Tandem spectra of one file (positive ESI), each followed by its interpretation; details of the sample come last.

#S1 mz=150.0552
strong (>30%): 150.0551 [C8H8NO2+ (precursor)]
medium (5-30%): 122.0603 [C7H8NO+] 132.0446 [C8H6NO+]
weak (<5%): 94.0657 [C6H8N+] 122.0197 132.0652
Annotation: Composition C8H8NO2+; not identified further. (p = 1.00). RT = 136 s

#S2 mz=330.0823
strong (>30%): 106.0292 [C6H4NO+] 124.0396 [C6H6NO2+] 294.0609 [C13H12NO7+] 312.0714 [C13H14NO8+] 330.0821 [C13H16NO9+ (precursor)]
weak (<5%): 78.0346 143.0342 [C6H7O4+] 166.0498 [C8H8NO3+] 168.0656 [C8H10NO3+] 189.0395 [C7H9O6+] 270.0606
Annotation: C13H16NO9+; most likely C13H15NO9 as [M+H]+. No structure assigned. (p = 0.82). RT = 141 s

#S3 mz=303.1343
strong (>30%): 257.0810 [C15H13O4+] 286.1075 [C16H16NO4+] 303.1344 [C16H19N2O4+ (precursor)]
medium (5-30%): 135.0443 [C8H7O2+] 137.0600 [C8H9O2+] 150.0551 [C8H8NO2+] 152.0708 [C8H10NO2+] 229.0858 [C14H13O3+] 268.0971 [C16H14NO3+] 269.0815 274.1076 [C15H16NO4+] 285.1235 [C16H17N2O3+]
weak (<5%): 211.0750 [C14H11O2+] 239.0708
Annotation: Composition C16H19N2O4+; not identified further. (p = 0.99). RT = 143 s

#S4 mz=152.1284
strong (>30%): 59.0499 [C3H7O+]
medium (5-30%): 107.0496 117.0914 [C6H13O2+] 135.0443 135.1018 [C6H15O3+]
weak (<5%): 73.0655 [C4H9O+] 134.0602
Annotation: C6H18NO3+; most likely C6H14O3 as [M+NH4]+. No structure assigned. Likely class: Organooxygen compounds. (p = 0.95). RT = 144 s

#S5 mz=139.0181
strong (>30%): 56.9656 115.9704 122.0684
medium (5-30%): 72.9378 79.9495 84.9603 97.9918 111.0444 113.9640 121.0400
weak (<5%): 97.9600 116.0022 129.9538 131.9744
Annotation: No annotation. RT = 146 s

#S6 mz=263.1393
strong (>30%): 263.1392 [C14H19N2O3+ (precursor)]
medium (5-30%): 204.1021 [C12H14NO2+] 245.1286 [C14H17N2O2+]
weak (<5%): 129.9962 202.0864 [C12H12NO2+] 246.0064
Annotation: C14H19N2O3+; most likely C14H18N2O3 as [M+H]+. No structure assigned. (p = 0.82). RT = 155 s

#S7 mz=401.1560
strong (>30%): 147.0442 [C9H7O2+] 222.0762 [C11H12NO4+]
medium (5-30%): 355.0703 373.0811
weak (<5%): 309.0974
Annotation: C17H25N2O9+; most likely C17H21NO9 as [M+NH4]+. No structure assigned. (p = 0.99). RT = 156 s

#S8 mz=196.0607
strong (>30%): 107.0496 [C7H7O+] 135.0442 [C8H7O2+] 152.0707 [C8H10NO2+] 178.0500 [C9H8NO3+]
medium (5-30%): 106.0656 [C7H8N+] 113.9640 131.9743 134.0602 [C8H8NO+] 160.0395 [C9H6NO2+] 172.9775 196.0605 [C9H10NO4+ (precursor)]
weak (<5%): 132.0444 150.0554 162.0550
Annotation: Composition C9H10NO4+; not identified further. (p = 1.00). RT = 163 s.
Possible structures (probability): droxidopa, NC(C(=O)O)C(O)c1ccc(O)c(O)c1 as [M+H-H2O]+ (30%); [2-(3,4-dihydroxyphenyl)-2-hydroxyethyl]carbamic acid, O=C(O)NCC(O)c1ccc(O)c(O)c1 as [M+H-H2O]+ (8%); 5-(3,4-dihydroxyphenyl)-1,3-oxazolidin-2-one, O=C1NCC(c2ccc(O)c(O)c2)O1 as [M+H]+ (7%); O=C(O)NC=Cc1ccc(O)c(O)c1 as [M+H]+ (in silico) (4%); none of these (51%)

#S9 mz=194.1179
strong (>30%): 148.1122 [C10H14N+] 194.1177 [C11H16NO2+ (precursor)]
medium (5-30%): 131.0495 [C9H7O+] 141.9704 170.9730
weak (<5%): 58.0658 102.0555 [C4H8NO2+] 135.0442 142.9781
Annotation: C11H16NO2+; most likely C11H15NO2 as [M+H]+. No structure assigned. Likely class: Carboxylic acids and derivatives. (p = 0.95). RT = 166 s.
Possible structures for C11H15NO2 [M+H]+ (probability): N,N-Dimethyl-phenylalanine, CN(C)C(Cc1ccccc1)C(=O)O (27%); none of these (73%)

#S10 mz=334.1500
strong (>30%): 137.0598 [C8H9O2+]
medium (5-30%): 85.0290 [C4H5O2+] 127.0393 [C6H7O3+] 145.0497 [C6H9O4+] 155.0703 [C8H11O3+]
weak (<5%): 97.0289 179.0705 [C10H11O3+] 180.0868 [C6H14NO5+] 263.0915 [C14H15O5+] 334.1498 [C14H24NO8+ (precursor)]
Annotation: 2-Hydroxy-4-(2-hydroxyethyl)phenyl-beta-D-glucopyranoside, C14H20O8, [M+NH4]+, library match (level 2). SMILES OCCc1ccc(OC2OC(CO)C(O)C(O)C2O)c(O)c1 A positional isomer or stereoisomer could give the same spectrum. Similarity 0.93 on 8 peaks. RT = 167 s

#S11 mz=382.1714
strong (>30%): 220.1181 [C9H18NO5+]
medium (5-30%): 90.0555 [C3H8NO2+] 184.0970 [C9H14NO3+] 202.1076 [C9H16NO4+]
weak (<5%): 116.0346
Annotation: Composition C15H28NO10+; not identified further. Likely class: Fatty Acyls. (p = 1.00). RT = 170 s

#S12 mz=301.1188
strong (>30%): 163.0867 [C9H11N2O+] 301.1184 [C16H17N2O4+ (precursor)]
medium (5-30%): 123.0444 [C7H7O2+] 134.0602 [C8H8NO+] 148.0758 [C9H10NO+] 150.0552 [C8H8NO2+] 161.0710 [C9H9N2O+] 283.1079 [C16H15N2O3+]
weak (<5%): 139.0388 [C7H7O3+] 150.0788 255.1126 [C15H15N2O2+] 265.0974 [C16H13N2O2+] 266.0808 [C16H12NO3+] 284.0919 [C16H14NO4+]
Annotation: Composition C16H17N2O4+; not identified further. (p = 0.99). RT = 170 s

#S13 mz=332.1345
strong (>30%): 85.0290 [C4H5O2+] 135.0443 [C8H7O2+] 137.0599 145.0497 [C6H9O4+] 153.0548 [C8H9O3+]
medium (5-30%): 97.0289 [C5H5O2+] 107.0494 [C7H7O+] 123.0444 [C7H7O2+] 127.0392 [C6H7O3+] 170.0814 332.1350 [C14H22NO8+ (precursor)]
weak (<5%): 69.0342 [C4H5O+] 109.0289 [C6H5O2+] 180.0879
Annotation: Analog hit: 3-[4-[(2S,3R,4S,5S,6R)-3,4,5-trihydroxy-6-(hydroxymethyl)oxan-2-yl]oxyphenyl]prop-2-enoic acid | O=C(O)C=Cc1ccc(OC2OC(CO)C(O)C(O)C2O)cc1 | [M+NH4]+ | delta -12.0000 | -C. So [M+NH4]+ of C14H18O8. The scaffold is a hypothesis. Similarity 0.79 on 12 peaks. RT = 176 s

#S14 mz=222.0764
strong (>30%): 147.0442 [C9H7O2+] 222.0762 [C11H12NO4+ (precursor)]
medium (5-30%): 162.0551 [C9H8NO2+] 176.0707 [C10H10NO2+]
Annotation: C11H12NO4+; most likely C11H11NO4 as [M+H]+. No structure assigned. Likely class: Carboxylic acids and derivatives. (p = 0.99). RT = 176 s.
Possible structures for C11H11NO4 [M+H]+ (probability): 2-[[(E)-3-(4-hydroxyphenyl)prop-2-enoyl]amino]acetic acid, O=C(O)CNC(=O)C=Cc1ccc(O)cc1 (43%); none of these (57%)

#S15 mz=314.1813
strong (>30%): 135.1018 [C6H15O3+]
medium (5-30%): 73.0655 [C4H9O+] 89.0603 [C4H9O2+]
weak (<5%): 85.0290 117.0913
Annotation: C12H28NO8+; most likely C12H24O8 as [M+NH4]+. No structure assigned. Likely class: Organooxygen compounds. (p = 1.00). RT = 179 s.
Possible structures for C12H24O8 [M+NH4]+ (probability): CCOCCOCCOC1OC(CO)C(O)C(O)C1O (in silico) (18%); none of these (82%)

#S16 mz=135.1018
strong (>30%): 73.0655 [C4H9O+]
medium (5-30%): 59.0500 [C3H7O+] 89.0603 [C4H9O2+] 107.0860
Annotation: Composition C6H15O3+; not identified further. Likely class: Organooxygen compounds. Possibly formed in the source. (p = 1.00). RT = 179 s

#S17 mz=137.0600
strong (>30%): 91.0548 [C7H7+] 119.0495 [C8H7O+] 137.0599 [C8H9O2+ (precursor)]
medium (5-30%): 109.0652 [C7H9O+]
weak (<5%): 81.0704 [C6H9+] 90.9482
Annotation: Composition C8H9O2+; not identified further. (p = 1.00) May be an in-source fragment of S13. RT = 179 s

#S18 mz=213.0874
strong (>30%): 152.0707 [C8H10NO2+] 196.0606 [C9H10NO4+]
medium (5-30%): 84.9603 107.0495 [C7H7O+] 125.9866 135.0442 [C8H7O2+] 143.9969 178.0500 [C9H8NO3+]
weak (<5%): 88.0763 [C4H10NO+]
Annotation: C9H13N2O4+; most likely C9H12N2O4 as [M+H]+. No structure assigned. (p = 0.97). RT = 181 s

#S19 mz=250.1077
strong (>30%): 250.1075 [C13H16NO4+ (precursor)]
medium (5-30%): 206.1178 [C12H16NO2+] 232.0970 [C13H14NO3+]
weak (<5%): 164.0706 [C9H10NO2+] 204.1021 [C12H14NO2+] 206.0829 226.9231 226.9551
Annotation: C13H16NO4+ fits the precursor and fragments; [M+H]+ of C13H15NO4. Structure not assigned. RT = 198 s

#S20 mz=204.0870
strong (>30%): 158.0813 [C7H12NO3+]
medium (5-30%): 72.0815 [C4H10N+] 139.9823 140.0707 [C7H10NO2+] 162.9983
weak (<5%): 113.9642 187.0965
Annotation: C8H14NO5+; most likely C8H13NO5 as [M+H]+. No structure assigned. Likely class: Carboxylic acids and derivatives. (p = 0.94). RT = 204 s.
Possible structures for C8H13NO5 [M+H]+ (probability): 2-[(2-carboxyacetyl)amino]-3-methylbutanoic acid, CC(C)C(NC(=O)CC(=O)O)C(=O)O (50%); none of these (50%)

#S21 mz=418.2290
strong (>30%): 89.0603 [C4H9O2+] 239.1492 [C10H23O6+]
medium (5-30%): 133.0862 [C6H13O3+] 177.1124 [C8H17O4+]
Annotation: C16H36NO11+; most likely C16H32O11 as [M+NH4]+. No structure assigned. Likely class: Organooxygen compounds. (p = 1.00). RT = 214 s.
Possible structures for C16H32O11 [M+NH4]+ (probability): OCCOCCOCCOCCOCCOC1OC(CO)C(O)C(O)C1O (in silico) (20%); none of these (80%)

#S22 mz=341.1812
strong (>30%): 89.0603 [C4H9O2+] 107.0707 [C4H11O3+] 179.1279 [C8H19O4+]
medium (5-30%): 87.0446 [C4H7O2+] 119.0706 [C5H11O3+] 161.1172 [C8H17O3+] 163.0391 [C9H7O3+]
weak (<5%): 163.0752 [C10H11O2+]
Annotation: C14H29O9+ fits the precursor and fragments; [M+H]+ of C14H28O9. Structure not assigned. RT = 214 s

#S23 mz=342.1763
strong (>30%): 117.0913 [C6H13O2+] 180.0657 [C9H10NO3+]
medium (5-30%): 85.0290 [C4H5O2+] 99.0810 [C6H11O+] 163.0966 [C7H15O4+]
Annotation: Composition C13H28NO9+; not identified further. Likely class: Fatty Acyls. (p = 0.98). RT = 224 s

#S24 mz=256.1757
strong (>30%): 89.0603 [C4H9O2+] 133.0861 [C6H13O3+] 239.1490 [C10H23O6+]
medium (5-30%): 151.0965 [C6H15O4+] 177.1124 [C8H17O4+]
weak (<5%): 195.1232 [C8H19O5+]
Annotation: [M+NH4]+ of C10H22O6: pentaethylene glycol, OCCOCCOCCOCCOCCO. Likely class: Organooxygen compounds. (p = 0.91). RT = 226 s.
Possible structures for C10H22O6 [M+NH4]+ (probability): pentaethylene glycol, OCCOCCOCCOCCOCCO (91%); none of these (9%)

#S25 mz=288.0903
strong (>30%): 182.0397 [C9H10O2S+•] 271.0635 [C12H15O5S+] 288.0901 [C12H18NO5S+ (precursor)]
medium (5-30%): 151.0213 [C8H7OS+] 181.0319 [C9H9O2S+] 183.0476 [C9H11O2S+] 207.0476 [C11H11O2S+] 225.0581 [C11H13O3S+]
weak (<5%): 149.0057 166.0322 [C8H8NOS+] 197.0633 [C10H13O2S+]
Annotation: Composition C12H18NO5S+; not identified further. Likely class: Phenols. (p = 0.97). RT = 231 s

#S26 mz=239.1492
strong (>30%): 89.0603 [C4H9O2+] 133.0861 [C6H13O3+]
medium (5-30%): 164.0708 177.1126 [C8H17O4+] 239.1488 [C10H23O6+ (precursor)]
weak (<5%): 124.0397 151.0967 195.1220
Annotation: Composition C10H23O6+; not identified further. Another ion of the same compound would help confirm this. (p = 0.97). RT = 237 s

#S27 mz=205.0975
strong (>30%): 146.0602 [C9H8NO+] 188.0708 [C11H10NO2+]
medium (5-30%): 128.9510 159.0919 [C10H11N2+] 163.9404 181.9509
weak (<5%): 144.0808 [C10H10N+] 146.9613 186.9565
Annotation: Putatively Tryptophan (C11H12N2O2, [M+H]+): NC(Cc1c[nH]c2ccccc12)C(=O)O Ambiguous: O=C(O)CNCc1c[nH]c2ccccc12 fits too. Class: Indoles and derivatives. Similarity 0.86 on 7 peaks. RT = 242 s

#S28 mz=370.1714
strong (>30%): 85.0290 [C4H5O2+] 103.0394 [C4H7O3+] 127.0392 [C6H7O3+] 145.0497 [C6H9O4+] 163.0602 [C6H11O5+] 307.1025 [C12H19O9+]
medium (5-30%): 97.0289 [C5H5O2+] 99.0445 [C5H7O2+] 109.0288 [C6H5O2+] 187.0603 [C8H11O5+] 271.0815 [C12H15O7+] 289.0921 [C12H17O8+] 335.1339 [C14H23O9+]
weak (<5%): 205.0704
Annotation: C14H28NO10+; most likely C14H24O10 as [M+NH4]+. No structure assigned. Likely class: Saccharolipids. (p = 0.99). RT = 245 s.
Possible structures for C14H24O10 [M+NH4]+ (probability): CCOC1OC(COC(=O)CC(C)(O)CC(=O)O)C(O)C(O)C1O (23%); CCOC1OC(CO)C(OC(=O)CC(C)(O)CC(=O)O)C(O)C1O (7%); none of these (70%)

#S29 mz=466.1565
strong (>30%): 87.0447 [C4H7O2+] 97.0290 [C5H5O2+] 115.0393 [C5H7O3+] 133.0497 [C5H9O4+] 137.0599 [C8H9O2+] 155.0340 [C7H7O4+]
medium (5-30%): 69.0342 [C4H5O+] 85.0290 [C4H5O2+] 145.0497 [C6H9O4+] 150.0762 [C5H12NO4+] 165.0548 [C9H9O3+] 179.0704 [C10H11O3+] 233.0809 [C13H13O4+] 251.0912 [C13H15O5+]
Annotation: Composition C18H28NO13+; not identified further. (p = 1.00). RT = 249 s

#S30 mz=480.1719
strong (>30%): 71.0498 [C4H7O+] 85.0290 [C4H5O2+] 129.0548 [C6H9O3+] 147.0653 [C6H11O4+]
medium (5-30%): 75.0447 [C3H7O2+] 127.0391 [C6H7O3+] 155.0340 [C7H7O4+] 164.0918 [C6H14NO4+] 309.1181 [C12H21O9+]
weak (<5%): 57.0343 83.0498 [C5H7O+] 111.0445 [C6H7O2+] 145.0495 [C6H9O4+] 255.0866
Annotation: C19H30NO13+; most likely C19H26O13 as [M+NH4]+. No structure assigned. Likely class: Organooxygen compounds. (p = 0.99). RT = 262 s

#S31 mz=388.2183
strong (>30%): 103.0758 [C5H11O2+] 209.1385 [C9H21O5+]
medium (5-30%): 59.0499 [C3H7O+] 89.0603 [C4H9O2+] 133.0862 [C6H13O3+] 147.1016 [C7H15O3+]
weak (<5%): 388.2152 [C15H34NO10+ (precursor)]
Annotation: C15H34NO10+; most likely C15H30O10 as [M+NH4]+. No structure assigned. Likely class: Organooxygen compounds. (p = 0.98). RT = 267 s.
Possible structures for C15H30O10 [M+NH4]+ (probability): COCCOCCOCCOCCOC1OC(CO)C(O)C(O)C1O (in silico) (22%); none of these (78%)

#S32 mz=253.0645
strong (>30%): 192.0479 [C10H10NOS+] 236.0377 [C11H10NO3S+] 253.0644 [C11H13N2O3S+ (precursor)]
medium (5-30%): 147.0442 [C9H7O2+] 148.0475 190.0321 [C10H8NOS+] 208.0425 [C10H10NO2S+]
weak (<5%): 113.9638 [C3NO2S+] 149.0062 211.9297
Annotation: C11H13N2O3S+; most likely C11H12N2O3S as [M+H]+. No structure assigned. (p = 0.81). RT = 278 s

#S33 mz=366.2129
strong (>30%): 133.1014 [C10H13+] 151.1119 [C10H15O+] 169.1224 [C10H17O2+]
medium (5-30%): 85.0291 [C4H5O2+] 93.0705 [C7H9+] 107.0860 [C8H11+] 109.1016 [C8H13+] 111.0807 [C7H11O+] 123.1171 [C9H15+] 127.0389 [C6H7O3+] 129.0912 [C7H13O2+] 145.0496 [C6H9O4+] 187.1331 [C10H19O3+] 313.1643 [C16H25O6+]
Annotation: C16H32NO8+; most likely C16H28O8 as [M+NH4]+. No structure assigned. (p = 0.92). RT = 281 s

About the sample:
Sample origin: Piper nigrum
Mass spectrometer: Q Exactive
Material: leaf
Project: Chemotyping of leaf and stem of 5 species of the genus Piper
